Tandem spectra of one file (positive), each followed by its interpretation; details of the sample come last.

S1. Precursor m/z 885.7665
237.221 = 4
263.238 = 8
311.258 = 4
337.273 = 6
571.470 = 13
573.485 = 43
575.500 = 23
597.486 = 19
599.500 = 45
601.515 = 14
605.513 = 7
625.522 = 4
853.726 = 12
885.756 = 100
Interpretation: The ion is C55H101N2O6+. Another ion of the same compound would help confirm this. (p = 0.94). It comes off at 599 s.
Annotated peaks: 625.522 C41H69O4+ | 605.513 C38H69O5+ | 601.515 C34H69N2O6+ | 599.500 C34H67N2O6+ | 575.500 C32H67N2O6+ | 573.485 C32H65N2O6+ | 337.273 C21H37O3+ | 311.258 C19H35O3+ | 263.238 C18H31O+ | 237.221 C16H29O+

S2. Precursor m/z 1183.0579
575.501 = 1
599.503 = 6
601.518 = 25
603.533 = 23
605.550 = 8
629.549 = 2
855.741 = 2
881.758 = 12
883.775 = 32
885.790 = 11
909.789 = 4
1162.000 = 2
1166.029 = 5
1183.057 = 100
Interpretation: C75H140NO8+; most likely C75H136O8 as [M+NH4]+. No structure assigned. Class: Glycerolipids. (p = 0.94). It comes off at 682 s.
Annotated peaks: 1183.057 C75H140NO8+ precursor | 1166.029 C75H137O8+ (NH3 lost) | 909.789 C59H105O6+ | 885.790 C57H105O6+ | 883.775 C57H103O6+ | 881.758 C57H101O6+ | 855.741 C55H99O6+

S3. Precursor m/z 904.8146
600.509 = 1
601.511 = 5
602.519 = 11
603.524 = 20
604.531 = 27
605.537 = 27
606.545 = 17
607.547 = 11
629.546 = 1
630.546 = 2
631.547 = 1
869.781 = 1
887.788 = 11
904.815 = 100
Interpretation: Formula only (level 4): ion C60H106NO4+; adduct uncertain. It comes off at 629 s.
Annotated peaks: 904.815 C60H106NO4+ precursor | 887.788 C60H103O4+ (NH3 lost) | 631.547 C44H71O2+ | 630.546 C40H72NO4+ | 607.547 C42H71O2+ | 606.545 C38H72NO4+ | 605.537 C38H71NO4+• | 604.531 C38H70NO4+ | 603.524 C38H69NO4+•

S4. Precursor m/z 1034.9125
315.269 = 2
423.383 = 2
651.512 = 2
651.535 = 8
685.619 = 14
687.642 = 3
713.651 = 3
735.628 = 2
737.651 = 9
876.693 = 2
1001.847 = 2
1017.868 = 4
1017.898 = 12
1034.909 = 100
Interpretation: The ion is C67H120NO6+. (p = 0.98). It comes off at 662 s.
Annotated peaks: 1034.909 C67H120NO6+ precursor | 735.628 C49H83O4+ | 687.642 C49H83O+ | 651.535 C43H71O4+ | 423.383 C27H51O3+ | 315.269 C22H35O+

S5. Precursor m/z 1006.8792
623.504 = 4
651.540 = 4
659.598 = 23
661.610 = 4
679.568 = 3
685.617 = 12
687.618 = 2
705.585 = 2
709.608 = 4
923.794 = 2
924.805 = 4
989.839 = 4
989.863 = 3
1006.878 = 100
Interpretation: The ion is C65H116NO6+. (p = 0.99). It comes off at 655 s.
Annotated peaks: 1006.878 C65H116NO6+ precursor | 924.805 C59H106NO6+ (C6H10 lost) | 705.585 C47H77O4+ | 679.568 C45H75O4+ | 661.610 C43H81O4+ | 659.598 C43H79O4+ | 623.504 C41H67O4+

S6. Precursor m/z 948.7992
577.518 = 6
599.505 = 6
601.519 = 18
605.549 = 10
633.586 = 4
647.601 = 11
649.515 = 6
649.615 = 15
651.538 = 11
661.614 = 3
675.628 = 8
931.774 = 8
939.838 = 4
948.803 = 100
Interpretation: The ion is C61H106NO6+. (p = 0.94). It comes off at 677 s.
Annotated peaks: 948.803 C61H106NO6+ precursor | 931.774 C61H103O6+ (NH3 lost) | 675.628 C44H83O4+ | 661.614 C43H81O4+ | 651.538 C43H71O4+ | 649.615 C42H81O4+ | 633.586 C44H75NO+• | 605.549 C39H73O4+ | 601.519 C39H69O4+ | 599.505 C39H67O4+ | 577.518 C37H69O4+

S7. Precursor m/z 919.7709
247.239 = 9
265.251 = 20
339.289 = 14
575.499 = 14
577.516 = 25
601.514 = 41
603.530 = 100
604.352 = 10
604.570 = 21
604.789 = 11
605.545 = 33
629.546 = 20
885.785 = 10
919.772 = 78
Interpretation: Best ion formula, uncertain: C58H104NaO6+. It comes off at 634 s.
Annotated peaks: 919.772 C58H104NaO6+ precursor | 629.546 C39H74NaO4+ | 605.545 C37H74NaO4+ | 603.530 C37H72NaO4+ | 577.516 C35H70NaO4+ | 575.499 C35H68NaO4+ | 265.251 C16H34NaO+

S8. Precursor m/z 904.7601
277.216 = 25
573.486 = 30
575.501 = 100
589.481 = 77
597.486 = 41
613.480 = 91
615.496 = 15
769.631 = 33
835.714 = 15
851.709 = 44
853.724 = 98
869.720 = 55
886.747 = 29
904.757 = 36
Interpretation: The ion is C55H102NO8+. (p = 0.92). It comes off at 536 s.
Annotated peaks: 904.757 C55H102NO8+ precursor | 886.747 C55H100NO7+ (H2O lost) | 869.720 C55H97O7+ (H2O + NH3 lost) | 851.709 C55H95O6+ (2 H2O + NH3 lost) | 615.496 C39H67O5+ | 589.481 C37H65O5+ | 575.501 C37H67O4+ | 573.486 C37H65O4+ | 277.216 C18H29O2+

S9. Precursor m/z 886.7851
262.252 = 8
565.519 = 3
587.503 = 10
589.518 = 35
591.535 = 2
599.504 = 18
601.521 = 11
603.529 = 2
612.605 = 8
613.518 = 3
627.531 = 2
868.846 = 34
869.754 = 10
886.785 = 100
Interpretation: The ion is C56H104NO6+. Class: Glycerolipids. (p = 1.00). It comes off at 622 s.
Annotated peaks: 886.785 C56H104NO6+ precursor | 613.518 C40H69O4+ | 601.521 C39H69O4+ | 599.504 C39H67O4+ | 591.535 C38H71O4+ | 589.518 C38H69O4+ | 587.503 C38H67O4+ | 565.519 C36H69O4+ | 262.252 C18H32N+

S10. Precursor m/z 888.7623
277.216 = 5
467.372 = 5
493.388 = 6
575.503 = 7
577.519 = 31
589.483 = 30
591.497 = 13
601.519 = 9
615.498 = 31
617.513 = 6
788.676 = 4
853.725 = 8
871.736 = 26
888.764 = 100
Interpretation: The ion is C55H102NO7+. (p = 1.00). It comes off at 554 s.
Annotated peaks: 888.764 C55H102NO7+ precursor | 871.736 C55H99O7+ (NH3 lost) | 853.725 C55H97O6+ (H2O + NH3 lost) | 788.676 C49H90NO6+ | 617.513 C39H69O5+ | 615.498 C39H67O5+ | 601.519 C39H69O4+ | 591.497 C37H67O5+ | 589.483 C37H65O5+ | 577.519 C37H69O4+ | 575.503 C37H67O4+ | 493.388 C30H53O5+ | 467.372 C28H51O5+ | 277.216 C18H29O2+

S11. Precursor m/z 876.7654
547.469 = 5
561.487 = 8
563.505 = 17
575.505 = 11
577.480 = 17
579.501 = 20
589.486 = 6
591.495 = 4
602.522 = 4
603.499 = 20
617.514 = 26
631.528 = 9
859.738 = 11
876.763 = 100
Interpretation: The ion is C54H102NO7+. (p = 0.95). It comes off at 561 s.
Annotated peaks: 876.763 C54H102NO7+ precursor | 859.738 C54H99O7+ (NH3 lost) | 631.528 C40H71O5+ | 617.514 C39H69O5+ | 603.499 C38H67O5+ | 589.486 C37H65O5+ | 579.501 C36H67O5+ | 577.480 C36H65O5+ | 575.505 C37H67O4+ | 563.505 C36H67O4+ | 561.487 C36H65O4+

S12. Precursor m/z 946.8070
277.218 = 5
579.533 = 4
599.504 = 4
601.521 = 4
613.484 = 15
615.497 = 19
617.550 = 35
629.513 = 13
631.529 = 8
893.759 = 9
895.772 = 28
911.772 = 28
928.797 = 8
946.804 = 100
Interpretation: The ion is C58H108NO8+. Class: Glycerolipids. (p = 0.90). It comes off at 566 s.
Annotated peaks: 946.804 C58H108NO8+ precursor | 928.797 C58H106NO7+ (H2O lost) | 911.772 C58H103O7+ (H2O + NH3 lost) | 893.759 C58H101O6+ (2 H2O + NH3 lost) | 631.529 C40H71O5+ | 629.513 C40H69O5+ | 617.550 C40H73O4+ | 615.497 C39H67O5+ | 601.521 C39H69O4+ | 599.504 C39H67O4+ | 579.533 C37H71O4+ | 277.218 C18H29O2+

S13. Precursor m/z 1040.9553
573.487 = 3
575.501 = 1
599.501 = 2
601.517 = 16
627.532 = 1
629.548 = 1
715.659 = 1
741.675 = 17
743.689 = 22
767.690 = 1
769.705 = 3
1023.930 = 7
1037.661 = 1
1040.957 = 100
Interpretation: C67H126NO6+; most likely C67H122O6 as [M+NH4]+. No structure assigned. (p = 0.92). It comes off at 698 s.
Annotated peaks: 1040.957 C67H126NO6+ precursor | 1023.930 C67H123O6+ (NH3 lost) | 769.705 C51H93O4+ | 767.690 C51H91O4+ | 743.689 C49H91O4+ | 741.675 C49H89O4+ | 601.517 C39H69O4+ | 599.501 C39H67O4+ | 575.501 C37H67O4+ | 573.487 C37H65O4+

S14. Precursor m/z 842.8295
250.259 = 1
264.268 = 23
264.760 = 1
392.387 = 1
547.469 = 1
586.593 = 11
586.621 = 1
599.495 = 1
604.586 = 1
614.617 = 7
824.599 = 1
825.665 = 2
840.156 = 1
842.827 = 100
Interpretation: Unknown. It comes off at 621 s.

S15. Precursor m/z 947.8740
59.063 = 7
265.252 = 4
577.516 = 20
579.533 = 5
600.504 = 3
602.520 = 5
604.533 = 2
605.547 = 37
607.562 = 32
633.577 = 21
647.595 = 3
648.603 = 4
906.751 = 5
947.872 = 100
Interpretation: The ion is C59H115N2O6+. Another ion of the same compound would help confirm this. (p = 0.96). It comes off at 662 s.
Annotated peaks: 947.872 C59H115N2O6+ precursor | 633.577 C36H77N2O6+ | 605.547 C34H73N2O6+ | 604.533 C38H70NO4+ | 579.533 C37H71O4+ | 577.516 C32H69N2O6+ | 265.252 C18H33O+

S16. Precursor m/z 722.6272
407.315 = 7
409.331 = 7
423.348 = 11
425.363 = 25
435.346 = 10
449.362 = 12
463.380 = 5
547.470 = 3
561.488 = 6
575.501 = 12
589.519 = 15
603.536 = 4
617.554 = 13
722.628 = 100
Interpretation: The ion is C44H84NO6+. (p = 0.99). It comes off at 546 s.
Annotated peaks: 722.628 C44H84NO6+ precursor | 603.536 C39H71O4+ | 589.519 C38H69O4+ | 575.501 C37H67O4+ | 561.488 C36H65O4+ | 547.470 C35H63O4+ | 463.380 C29H51O4+ | 449.362 C28H49O4+ | 435.346 C27H47O4+ | 425.363 C26H49O4+ | 423.348 C26H47O4+ | 409.331 C25H45O4+ | 407.315 C25H43O4+

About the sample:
Species named by the depositors: Homo sapiens/Rattus norvegicus
Study design: Plasma from obese breast cancer survivors in a clinical weight loss study (low carbohydrate or low fat diet) was profiled by LC-MS, alongside rat plasma and mammary fat pad tissue from a parallel weight loss model.
Method: QTOF positive mode
Data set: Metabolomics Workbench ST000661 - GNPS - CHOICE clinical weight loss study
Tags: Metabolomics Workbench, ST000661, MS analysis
